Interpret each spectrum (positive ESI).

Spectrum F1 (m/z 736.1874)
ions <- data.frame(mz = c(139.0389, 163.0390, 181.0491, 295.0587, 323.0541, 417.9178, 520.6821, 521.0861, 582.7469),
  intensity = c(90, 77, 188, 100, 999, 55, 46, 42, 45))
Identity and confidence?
Tentative: Salvianolic acid B (C36H30O16, [M+NH4]+), c1cc(O)c2c(c1C=CC(=O)OC(Cc1ccc(O)c(O)c1)C(=O)O)C(C(=O)OC(Cc1ccc(O)c(O)c1)C(=O)O)C(c1ccc(O)c(O)c1)O2, or a close isomer. RT 5.5 min.
Peak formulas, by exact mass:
- 323.0541 = C18H11O6+
- 181.0491 = C9H9O4+
- 163.0390 = C9H7O3+
- 139.0389 = C7H7O3+

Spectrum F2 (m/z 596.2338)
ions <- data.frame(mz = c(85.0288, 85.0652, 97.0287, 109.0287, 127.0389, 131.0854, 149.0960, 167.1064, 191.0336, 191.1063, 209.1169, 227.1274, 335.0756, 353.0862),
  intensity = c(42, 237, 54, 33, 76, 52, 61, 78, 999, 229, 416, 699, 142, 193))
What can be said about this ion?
Likely formula C28H34O13 ([M+NH4]+, ion C28H38NO13+). RT 5.4 min.
Peak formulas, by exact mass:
- 353.0862 = C16H17O9+
- 335.0756 = C16H15O8+
- 227.1274 = C12H19O4+
- 209.1169 = C12H17O3+
- 191.1063 = C12H15O2+
- 191.0336 = C10H7O4+
- 167.1064 = C10H15O2+
- 149.0960 = C10H13O+
- 131.0854 = C10H11+
- 127.0389 = C6H7O3+
- 97.0287 = C5H5O2+
- 85.0652 = C5H9O+
- 85.0288 = C4H5O2+

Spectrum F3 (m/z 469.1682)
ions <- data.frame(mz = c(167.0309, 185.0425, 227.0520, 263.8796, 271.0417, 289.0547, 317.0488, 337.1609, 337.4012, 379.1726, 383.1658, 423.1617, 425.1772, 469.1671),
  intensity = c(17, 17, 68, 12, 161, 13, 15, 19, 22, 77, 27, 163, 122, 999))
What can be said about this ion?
Likely formula C20H30O11 ([M+Na]+, ion C20H30NaO11+). RT 5.4 min.
Peak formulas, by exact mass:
- 469.1671 = precursor
- 425.1772 = C19H30NaO9+ (loss of CO2)
- 423.1617 = C19H28NaO9+ (loss of CH2O2)
- 379.1726 = C18H28NaO7+ (loss of C2H2O4)
- 337.1609 = C16H26NaO6+
- 289.0547 = C11H13O9+
- 271.0417 = C9H12NaO8+
- 227.0520 = C8H12NaO6+
- 185.0425 = C6H10NaO5+
- 167.0309 = C6H8NaO4+

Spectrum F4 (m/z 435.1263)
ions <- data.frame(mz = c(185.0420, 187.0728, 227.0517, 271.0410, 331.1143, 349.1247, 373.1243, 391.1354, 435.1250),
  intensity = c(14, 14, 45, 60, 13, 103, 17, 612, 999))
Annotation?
Likely formula C19H24O10 ([M+Na]+, ion C19H24NaO10+). RT 5.5 min.
Possible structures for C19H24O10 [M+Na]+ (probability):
- C=CCc1ccc(OC2OC(COC(=O)CC(=O)O)C(O)C(O)C2O)c(OC)c1 0.45
- other 0.55
Peak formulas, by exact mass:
- 435.1250 = precursor
- 391.1354 = C18H24NaO8+ (loss of CO2)
- 349.1247 = C16H22NaO7+ (loss of C3H2O3)
- 227.0517 = C8H12NaO6+

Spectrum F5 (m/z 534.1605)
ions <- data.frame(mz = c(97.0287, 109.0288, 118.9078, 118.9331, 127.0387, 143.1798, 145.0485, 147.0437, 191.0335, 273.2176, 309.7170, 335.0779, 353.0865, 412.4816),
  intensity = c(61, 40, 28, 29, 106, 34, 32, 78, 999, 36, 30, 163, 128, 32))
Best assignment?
The ion is C25H28NO12+. RT 5.4 min.
Peak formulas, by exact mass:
- 353.0865 = C16H17O9+
- 335.0779 = C19H13NO5+•
- 191.0335 = C10H7O4+
- 147.0437 = C9H7O2+
- 127.0387 = C6H7O3+
- 109.0288 = C6H5O2+
- 97.0287 = C5H5O2+

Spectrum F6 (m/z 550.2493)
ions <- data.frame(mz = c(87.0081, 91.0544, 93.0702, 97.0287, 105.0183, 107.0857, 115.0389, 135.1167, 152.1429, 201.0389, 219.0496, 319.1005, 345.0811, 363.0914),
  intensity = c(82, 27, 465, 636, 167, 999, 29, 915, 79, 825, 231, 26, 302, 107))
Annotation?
Likely formula C24H36O13 ([M+NH4]+, ion C24H40NO13+). RT 5.3 min.
Peak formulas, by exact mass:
- 363.0914 = C14H19O11+
- 345.0811 = C14H17O10+
- 219.0496 = C8H11O7+
- 201.0389 = C8H9O6+
- 152.1429 = C10H18N+
- 135.1167 = C10H15+
- 107.0857 = C8H11+
- 105.0183 = C3H5O4+
- 97.0287 = C5H5O2+
- 93.0702 = C7H9+
- 87.0081 = C3H3O3+

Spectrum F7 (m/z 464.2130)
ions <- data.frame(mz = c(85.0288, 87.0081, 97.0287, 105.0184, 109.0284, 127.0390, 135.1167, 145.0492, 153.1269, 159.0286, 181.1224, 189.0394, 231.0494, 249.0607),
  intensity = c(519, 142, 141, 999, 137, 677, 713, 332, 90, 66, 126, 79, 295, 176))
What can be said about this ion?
Likely formula C20H30O11 ([M+NH4]+, ion C20H34NO11+). RT 5.4 min.
Peak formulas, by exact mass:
- 249.0607 = C9H13O8+
- 231.0494 = C9H11O7+
- 189.0394 = C7H9O6+
- 181.1224 = C11H17O2+
- 159.0286 = C6H7O5+
- 153.1269 = C10H17O+
- 145.0492 = C6H9O4+
- 135.1167 = C10H15+
- 127.0390 = C6H7O3+
- 109.0284 = C6H5O2+
- 105.0184 = C3H5O4+
- 97.0287 = C5H5O2+
- 87.0081 = C3H3O3+
- 85.0288 = C4H5O2+

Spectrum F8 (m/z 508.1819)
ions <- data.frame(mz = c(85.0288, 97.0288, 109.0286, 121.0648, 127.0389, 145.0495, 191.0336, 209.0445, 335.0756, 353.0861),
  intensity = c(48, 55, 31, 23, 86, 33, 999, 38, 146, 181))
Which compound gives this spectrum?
Likely formula C24H26O11 ([M+NH4]+, ion C24H30NO11+). RT 5.3 min.
Peak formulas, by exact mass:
- 353.0861 = C16H17O9+
- 335.0756 = C16H15O8+
- 191.0336 = C10H7O4+
- 127.0389 = C6H7O3+
- 97.0288 = C5H5O2+
- 85.0288 = C4H5O2+

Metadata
Species: Plectranthus bipinnatus
Instrument: Orbitrap Fusion
This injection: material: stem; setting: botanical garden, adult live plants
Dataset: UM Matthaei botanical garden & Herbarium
